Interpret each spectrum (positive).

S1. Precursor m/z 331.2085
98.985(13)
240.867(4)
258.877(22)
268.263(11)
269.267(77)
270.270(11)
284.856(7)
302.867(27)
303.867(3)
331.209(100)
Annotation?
Not annotated. It comes off at 45.7 min.

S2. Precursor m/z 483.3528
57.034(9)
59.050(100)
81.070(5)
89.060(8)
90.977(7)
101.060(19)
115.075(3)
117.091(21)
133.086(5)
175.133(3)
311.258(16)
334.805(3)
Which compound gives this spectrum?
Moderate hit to PPG (8), CC(O)COC(C)COC(C)COC(C)COC(C)COC(C)COC(C)COC(C)CO; C24H50O9 as [M+H]+. The formula is firmer than the structure. Compound class: Organooxygen compounds. It comes off at 46.1 min.

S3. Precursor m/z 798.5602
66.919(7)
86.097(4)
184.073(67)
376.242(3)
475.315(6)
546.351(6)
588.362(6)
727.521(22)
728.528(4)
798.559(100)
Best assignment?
No annotation. It comes off at 45.6 min.

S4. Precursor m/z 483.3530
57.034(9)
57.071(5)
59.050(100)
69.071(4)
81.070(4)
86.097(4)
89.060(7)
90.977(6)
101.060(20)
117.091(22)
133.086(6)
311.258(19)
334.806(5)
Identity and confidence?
Formula C24H50O9, ion [M+H]+. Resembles PPG (8) (CC(O)COC(C)COC(C)COC(C)COC(C)COC(C)COC(C)COC(C)CO) but not peak for peak; possibly an isomer. Class: Organic oxygen compounds > Organooxygen compounds. It comes off at 46.4 min.

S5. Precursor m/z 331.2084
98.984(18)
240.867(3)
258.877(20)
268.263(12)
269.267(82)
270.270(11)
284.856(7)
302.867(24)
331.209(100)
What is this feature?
No annotation. It comes off at 46.6 min.

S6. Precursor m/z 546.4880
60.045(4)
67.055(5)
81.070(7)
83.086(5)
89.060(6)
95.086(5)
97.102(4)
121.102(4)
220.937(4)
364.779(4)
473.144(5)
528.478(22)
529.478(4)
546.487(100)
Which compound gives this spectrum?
Ion formula probably C35H64NO3+. It comes off at 46.8 min.

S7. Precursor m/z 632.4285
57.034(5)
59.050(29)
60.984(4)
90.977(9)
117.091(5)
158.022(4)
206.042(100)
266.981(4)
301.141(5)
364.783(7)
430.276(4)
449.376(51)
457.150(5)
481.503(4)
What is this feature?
No confident match or formula. It comes off at 45.6 min.

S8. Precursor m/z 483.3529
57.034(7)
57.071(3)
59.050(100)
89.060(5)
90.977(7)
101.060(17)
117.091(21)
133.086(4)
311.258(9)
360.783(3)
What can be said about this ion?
Tentative: PPG (8) (C24H50O9, [M+H]+), CC(O)COC(C)COC(C)COC(C)COC(C)COC(C)COC(C)COC(C)CO, or a close isomer. (Organic oxygen compounds / Organooxygen compounds). It comes off at 46.8 min.

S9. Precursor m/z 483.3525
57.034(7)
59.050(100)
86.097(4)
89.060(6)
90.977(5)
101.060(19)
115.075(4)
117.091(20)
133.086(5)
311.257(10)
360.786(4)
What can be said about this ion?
Formula C24H50O9, ion [M+H]+. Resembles PPG (8) (O(CC(C)OCC(C)OCC(C)OCC(C)OCC(C)O)C(C)COC(C)COC(C)CO) but not peak for peak; possibly an isomer. Belongs to Organic oxygen compounds > Organooxygen compounds. It comes off at 45.6 min.

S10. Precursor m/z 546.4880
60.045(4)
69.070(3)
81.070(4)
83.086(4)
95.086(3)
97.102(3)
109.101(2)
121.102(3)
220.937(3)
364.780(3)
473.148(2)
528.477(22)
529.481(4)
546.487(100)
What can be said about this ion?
Ion formula probably C35H64NO3+. It comes off at 45.6 min.

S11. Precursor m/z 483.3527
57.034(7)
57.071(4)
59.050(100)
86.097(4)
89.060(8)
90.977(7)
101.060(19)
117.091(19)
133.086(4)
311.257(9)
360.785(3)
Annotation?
[M+H]+ of C24H50O9. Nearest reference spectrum PPG (8), CC(O)COC(C)COC(C)COC(C)COC(C)COC(C)COC(C)COC(C)CO; the fit is partial, so an isomer is as likely. (Organic oxygen compounds > Organooxygen compounds). It comes off at 46.0 min.

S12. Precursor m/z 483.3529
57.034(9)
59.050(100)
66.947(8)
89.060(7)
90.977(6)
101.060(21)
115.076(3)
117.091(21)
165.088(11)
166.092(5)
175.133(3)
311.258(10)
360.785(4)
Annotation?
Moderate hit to PPG (8), CC(O)COC(C)COC(C)COC(C)COC(C)COC(C)COC(C)COC(C)CO; C24H50O9 as [M+H]+. The formula is firmer than the structure. Compound class: Organooxygen compounds. It comes off at 46.0 min.

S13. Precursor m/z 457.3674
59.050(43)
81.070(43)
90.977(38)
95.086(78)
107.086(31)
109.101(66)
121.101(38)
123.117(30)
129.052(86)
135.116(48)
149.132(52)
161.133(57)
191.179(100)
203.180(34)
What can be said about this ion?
C30H49O3+; most likely C30H48O3 as [M+H]+. No structure assigned. Class: Prenol lipids. It comes off at 45.9 min.
Ranked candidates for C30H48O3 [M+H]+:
Oleanolic acid, CC1(C)CCC2(C(=O)O)CCC3(C)C(=CCC4C5(C)CCC(O)C(C)(C)C5CCC43C)C2C1: 0.13
Dulcioic acid, CC1C(C(=O)O)CCC2(C)CCC3(C)C(=CCC4C5(C)CCC(O)C(C)(C)C5CCC43C)C12: 0.06
Oleanolic Acid (Caryophyllin), CC1(C)CC(C(=O)O)C2CCC3(C)C(=CCC4C5(C)CCC(O)C(C)(C)C5CCC43C)C2C1: 0.06
Katonic acid, CC1(C(=O)O)CCC2(C)CCC3(C)C(=CCC4C5(C)CCC(O)C(C)(C)C5CCC43C)C2C1: 0.05
Ursolic acid (Malol), CC1CC(C(=O)O)C2CCC3(C)C(=CCC4C5(C)CCC(O)C(C)(C)C5CCC43C)C2C1C: 0.05
other: 0.65

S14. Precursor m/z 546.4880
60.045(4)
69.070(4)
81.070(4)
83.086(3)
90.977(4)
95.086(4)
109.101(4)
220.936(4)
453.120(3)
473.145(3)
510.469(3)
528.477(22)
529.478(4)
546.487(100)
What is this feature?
Ion formula C35H64NO3+; adduct and structure open. It comes off at 45.7 min.

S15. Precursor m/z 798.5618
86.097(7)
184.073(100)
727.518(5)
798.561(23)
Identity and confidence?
Lipid PC 36:4;O (C44H80NO9P, [M+H]+); chains and positions are not fixed. It comes off at 45.7 min.

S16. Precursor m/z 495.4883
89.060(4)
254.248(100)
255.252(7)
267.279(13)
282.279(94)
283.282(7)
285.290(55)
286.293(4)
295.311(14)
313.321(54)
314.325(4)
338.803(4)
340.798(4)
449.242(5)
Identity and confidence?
C31H63N2O2+; most likely C31H62N2O2 as [M+H]+. No structure assigned. Class: Fatty Acyls. It comes off at 46.4 min.
Ranked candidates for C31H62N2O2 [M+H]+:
CCCCCCCCCCCCCC(=O)N(C)CCCN(C)C(=O)CCCCCCCCCCC (in silico): 0.16
other: 0.84

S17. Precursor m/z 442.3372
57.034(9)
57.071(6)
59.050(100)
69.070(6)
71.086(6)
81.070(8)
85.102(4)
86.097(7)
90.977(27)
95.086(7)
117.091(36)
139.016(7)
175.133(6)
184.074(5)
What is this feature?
[M+NH4]+ of C21H44O8: PPG (7), CC(O)COC(C)COC(C)COC(C)COC(C)COC(C)COC(C)CO, or an isomer much like it. Class: Organooxygen compounds. It comes off at 45.6 min.
Ranked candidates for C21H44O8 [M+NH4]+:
PPG (7), CC(O)COC(C)COC(C)COC(C)COC(C)COC(C)COC(C)CO: 0.33
CC(O)COCC(C)OCC(C)OCC(C)OCC(C)OCC(C)OCC(C)O: 0.06
other: 0.61

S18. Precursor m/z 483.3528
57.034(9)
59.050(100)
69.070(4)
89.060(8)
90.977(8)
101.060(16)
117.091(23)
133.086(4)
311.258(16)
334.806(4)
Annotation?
Level 3: C24H50O9 | [M+H]+ | PPG (8) or isomer | CC(O)COC(C)COC(C)COC(C)COC(C)COC(C)COC(C)COC(C)CO. Compound class: Organic oxygen compounds / Organooxygen compounds. It comes off at 46.6 min.

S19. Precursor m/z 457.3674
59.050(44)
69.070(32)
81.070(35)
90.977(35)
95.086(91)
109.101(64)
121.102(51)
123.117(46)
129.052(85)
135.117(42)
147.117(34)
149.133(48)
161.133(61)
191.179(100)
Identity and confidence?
C30H49O3+; most likely C30H48O3 as [M+H]+. No structure assigned. Class: Prenol lipids. It comes off at 45.8 min.
Ranked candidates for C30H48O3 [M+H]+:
Oleanolic acid, CC1(C)CCC2(C(=O)O)CCC3(C)C(=CCC4C5(C)CCC(O)C(C)(C)C5CCC43C)C2C1: 0.13
Dulcioic acid, CC1C(C(=O)O)CCC2(C)CCC3(C)C(=CCC4C5(C)CCC(O)C(C)(C)C5CCC43C)C12: 0.06
Oleanolic Acid (Caryophyllin), CC1(C)CC(C(=O)O)C2CCC3(C)C(=CCC4C5(C)CCC(O)C(C)(C)C5CCC43C)C2C1: 0.06
Katonic acid, CC1(C(=O)O)CCC2(C)CCC3(C)C(=CCC4C5(C)CCC(O)C(C)(C)C5CCC43C)C2C1: 0.05
Ursolic acid (Malol), CC1CC(C(=O)O)C2CCC3(C)C(=CCC4C5(C)CCC(O)C(C)(C)C5CCC43C)C2C1C: 0.05
other: 0.65

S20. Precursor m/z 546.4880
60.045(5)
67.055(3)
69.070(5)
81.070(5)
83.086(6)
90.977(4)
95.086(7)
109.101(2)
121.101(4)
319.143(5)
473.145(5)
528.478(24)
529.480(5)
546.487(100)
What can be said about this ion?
Ion formula probably C35H64NO3+. It comes off at 46.4 min.

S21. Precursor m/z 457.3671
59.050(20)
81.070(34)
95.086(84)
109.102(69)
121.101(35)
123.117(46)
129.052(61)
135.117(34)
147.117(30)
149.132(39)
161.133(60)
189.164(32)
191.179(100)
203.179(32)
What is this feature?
C30H49O3+; most likely C30H48O3 as [M+H]+. No structure assigned. Class: Prenol lipids. It comes off at 45.5 min.
Ranked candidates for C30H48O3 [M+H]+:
Oleanolic acid, CC1(C)CCC2(C(=O)O)CCC3(C)C(=CCC4C5(C)CCC(O)C(C)(C)C5CCC43C)C2C1: 0.30
Ursolic acid, CC1CCC2(C(=O)O)CCC3(C)C(=CCC4C5(C)CCC(O)C(C)(C)C5CCC43C)C2C1C: 0.15
CC(C)=C1CCC2(C(=O)O)CCC3(C)C(CCC4C5(C)CCC(O)C(C)(C)C5CCC43C)C12: 0.08
28-oxoallobetulin, CC1(C)CCC23CCC4(C)C(CCC5C6(C)CCC(O)C(C)(C)C6CCC54C)C2C1OC3=O: 0.04
Maprounic acid, CC1(C)CCC2(C(=O)O)CC=C3C(C)(CCC4C3(C)CCC3C(C)(C)C(O)CCC43C)C2C1: 0.03
other: 0.40

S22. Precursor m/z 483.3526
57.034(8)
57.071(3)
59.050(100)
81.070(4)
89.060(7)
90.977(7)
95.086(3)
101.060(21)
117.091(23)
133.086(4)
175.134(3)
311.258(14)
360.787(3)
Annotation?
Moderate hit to PPG (8), C(OC(C)COC(C)COC(C)COC(C)COC(C)COC(C)CO)C(C)OCC(C)O; C24H50O9 as [M+H]+. The formula is firmer than the structure. Compound class: Organic oxygen compounds / Organooxygen compounds. It comes off at 46.5 min.

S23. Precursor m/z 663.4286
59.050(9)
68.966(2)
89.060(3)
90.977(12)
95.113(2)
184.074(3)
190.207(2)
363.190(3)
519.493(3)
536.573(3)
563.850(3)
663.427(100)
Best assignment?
Unassigned. It comes off at 46.8 min.

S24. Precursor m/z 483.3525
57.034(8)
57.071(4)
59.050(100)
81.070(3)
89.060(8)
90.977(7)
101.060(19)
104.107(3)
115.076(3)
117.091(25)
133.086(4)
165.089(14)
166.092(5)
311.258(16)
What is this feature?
Level 3: C24H50O9 | [M+H]+ | PPG (8) or isomer | O(CC(C)OCC(C)OCC(C)OCC(C)O)C(C)COC(C)COC(C)COC(C)CO. Compound class: Organic oxygen compounds / Organooxygen compounds. It comes off at 45.9 min.

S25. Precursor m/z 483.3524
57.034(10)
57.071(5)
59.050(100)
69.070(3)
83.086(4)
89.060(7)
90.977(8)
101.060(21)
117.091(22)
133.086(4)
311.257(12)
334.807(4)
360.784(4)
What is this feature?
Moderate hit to PPG (8), CC(O)COC(C)COC(C)COC(C)COC(C)COC(C)COC(C)COC(C)CO; C24H50O9 as [M+H]+. The formula is firmer than the structure. Compound class: Organic oxygen compounds > Organooxygen compounds. It comes off at 46.3 min.

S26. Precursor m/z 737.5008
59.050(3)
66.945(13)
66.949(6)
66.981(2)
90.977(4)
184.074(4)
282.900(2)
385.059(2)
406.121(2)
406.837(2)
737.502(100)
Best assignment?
Not annotated. It comes off at 46.4 min.

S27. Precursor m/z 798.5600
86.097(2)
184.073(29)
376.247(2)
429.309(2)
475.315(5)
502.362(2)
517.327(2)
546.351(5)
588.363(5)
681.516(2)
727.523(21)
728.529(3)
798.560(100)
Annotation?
Unassigned. It comes off at 45.5 min.

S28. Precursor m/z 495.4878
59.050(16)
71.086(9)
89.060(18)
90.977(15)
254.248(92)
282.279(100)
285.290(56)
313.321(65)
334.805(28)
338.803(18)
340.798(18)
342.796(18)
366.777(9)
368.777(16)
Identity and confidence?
C31H63N2O2+; most likely C31H62N2O2 as [M+H]+. No structure assigned. Class: Fatty Acyls. It comes off at 46.6 min.
Ranked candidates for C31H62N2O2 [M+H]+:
CCCCCCCCCCCCCC(=O)N(C)CCCN(C)C(=O)CCCCCCCCCCC (in silico): 0.16
other: 0.84

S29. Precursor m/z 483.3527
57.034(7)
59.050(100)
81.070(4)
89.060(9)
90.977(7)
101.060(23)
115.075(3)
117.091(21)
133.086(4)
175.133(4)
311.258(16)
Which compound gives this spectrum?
Tentative: PPG (8) (C24H50O9, [M+H]+), CC(O)COC(C)COC(C)COC(C)COC(C)COC(C)COC(C)COC(C)CO, or a close isomer. Compound class: Organic oxygen compounds / Organooxygen compounds. It comes off at 45.5 min.

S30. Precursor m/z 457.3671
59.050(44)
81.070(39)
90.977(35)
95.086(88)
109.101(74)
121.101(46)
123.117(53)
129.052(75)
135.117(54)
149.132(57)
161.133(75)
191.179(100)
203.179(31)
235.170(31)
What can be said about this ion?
C30H49O3+; most likely C30H48O3 as [M+H]+. No structure assigned. Class: Prenol lipids. It comes off at 45.7 min.
Ranked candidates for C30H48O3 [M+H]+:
Oleanolic acid, CC1(C)CCC2(C(=O)O)CCC3(C)C(=CCC4C5(C)CCC(O)C(C)(C)C5CCC43C)C2C1: 0.13
Dulcioic acid, CC1C(C(=O)O)CCC2(C)CCC3(C)C(=CCC4C5(C)CCC(O)C(C)(C)C5CCC43C)C12: 0.06
Oleanolic Acid (Caryophyllin), CC1(C)CC(C(=O)O)C2CCC3(C)C(=CCC4C5(C)CCC(O)C(C)(C)C5CCC43C)C2C1: 0.06
Katonic acid, CC1(C(=O)O)CCC2(C)CCC3(C)C(=CCC4C5(C)CCC(O)C(C)(C)C5CCC43C)C2C1: 0.05
Ursolic acid (Malol), CC1CC(C(=O)O)C2CCC3(C)C(=CCC4C5(C)CCC(O)C(C)(C)C5CCC43C)C2C1C: 0.05
other: 0.65

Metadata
Sample origin: Bathymodiolus azoricus
MS platform: Q Exactive
Preparation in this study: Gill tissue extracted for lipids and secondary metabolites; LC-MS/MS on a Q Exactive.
Material: gill tissue
Study: Bathymodiolus comp
Tags: metabolomics
